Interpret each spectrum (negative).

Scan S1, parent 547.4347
171.1019	13.8 C9H15O3-
185.1174	2.4
253.2161	100.0
266.8035	2.2
275.2007	6.6
291.0026	2.1
293.2110	31.6
311.2215	28.0
547.4354	46.9 precursor
-> Ion formula C32H60NaO5-; adduct and structure open. This ion alone may not settle the call. (p = 0.95). RT 4.0 min. Collision energy 35.

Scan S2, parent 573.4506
171.1019	13.3 C9H15O3-
185.1175	4.9 C10H17O3-
209.1172	2.7
275.2004	6.2 C18H27O2-
279.2317	100.0 C18H31O2-
281.2474	3.9
291.1951	2.3
293.2109	30.0 C18H29O3-
309.2058	6.4 C18H29O4-
311.2213	29.2 C18H31O4-
573.4503	51.1 precursor
-> Ion formula C36H61O5-; adduct and structure open. Class: Fatty Acyls. (p = 1.00). RT 4.2 min. Collision energy 35.

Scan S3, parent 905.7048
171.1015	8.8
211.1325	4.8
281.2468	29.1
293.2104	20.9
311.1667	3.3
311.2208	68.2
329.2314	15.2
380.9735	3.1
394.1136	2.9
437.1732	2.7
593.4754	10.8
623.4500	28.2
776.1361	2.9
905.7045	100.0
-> No confident match or formula. RT 3.8 min. Collision energy 35.

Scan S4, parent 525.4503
155.0589	4.3
200.9074	4.1
227.2006	89.2 C14H27O2-
255.2314	19.8 C16H31O2-
269.2108	8.4 C16H29O3-
279.2310	5.8 C18H31O2-
297.2421	100.0 C18H33O3-
315.2527	12.9 C18H35O4-
401.9798	4.7
407.0092	4.7
413.9681	5.4
463.7867	4.3
525.4509	71.4 precursor
-> Ion formula C32H61O5-; adduct and structure open. Class: Fatty Acyls. (p = 0.99). RT 4.2 min. Collision energy 35.

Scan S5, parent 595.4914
155.1436	2.5
251.2368	2.1
281.2474	20.1 C18H33O2-
283.2630	8.6 C18H35O2-
293.2110	2.0
295.2264	100.0 C18H31O3-
299.2578	22.6 C18H35O3-
311.2214	9.8 C18H31O4-
313.2370	12.8 C18H33O4-
549.4495	2.7
577.4815	29.8 C36H65O5-
595.4913	14.7 precursor
-> Ion formula C36H67O6-; adduct and structure open. Class: Fatty Acyls. (p = 0.97). RT 4.0 min. Collision energy 35.

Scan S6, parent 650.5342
137.0964	1.2 C9H13O-
155.1069	1.1 C9H15O2-
171.1018	4.1 C9H15O3-
185.1175	1.3 C10H17O3-
212.1281	0.6
280.2633	2.9 C18H34NO-
291.1954	4.8 C18H27O3-
309.2057	2.4 C18H29O4-
326.2322	3.3 C18H32NO4-
386.2893	2.2 C21H40NO5-
404.3517	3.3 C26H46NO2-
590.4770	23.3 C36H64NO5-
632.5240	0.8
650.5344	100.0 precursor
-> C39H72NO6- fits the precursor and fragments; [M-H]- of C39H73NO6. Structure not assigned. RT 3.9 min. Collision energy 35.

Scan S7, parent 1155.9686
147.0624	8.0
281.2471	100.0 C18H33O2-
287.9098	10.8
295.2263	32.6 C18H31O3-
409.7863	10.1
549.1675	11.1
577.4822	43.9
579.5600	10.7
664.1016	10.7
1112.4670	12.0
-> Ion formula C72H131O10-; adduct and structure open. Class: Fatty Acyls. This ion alone may not settle the call. (p = 0.93). RT 4.6 min. Collision energy 35.

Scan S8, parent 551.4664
171.1018	1.9
251.2005	2.5
253.2162	88.7 C16H29O2-
255.2317	17.5 C16H31O2-
269.2111	41.1 C16H29O3-
279.2315	3.6 C18H31O2-
281.2474	63.8 C18H33O2-
287.2214	7.0 C16H31O4-
295.2263	12.8 C18H31O3-
297.2421	72.4 C18H33O3-
313.2372	4.8 C18H33O4-
315.2525	11.7 C18H35O4-
551.4662	100.0 precursor
-> Ion formula C34H63O5-; adduct and structure open. Class: Fatty Acyls. (p = 1.00). RT 4.3 min. Collision energy 35.

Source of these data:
Organism or sample type: Homo sapiens
MS platform: Obitrap ID-X Tribrid
Sample metadata: material: tibial bone; clinical group: deceased body donor; time: 872 days post-mortem; decomposition stage: Skeletonised; method: HILIC, negative ESI, metabolomics
Data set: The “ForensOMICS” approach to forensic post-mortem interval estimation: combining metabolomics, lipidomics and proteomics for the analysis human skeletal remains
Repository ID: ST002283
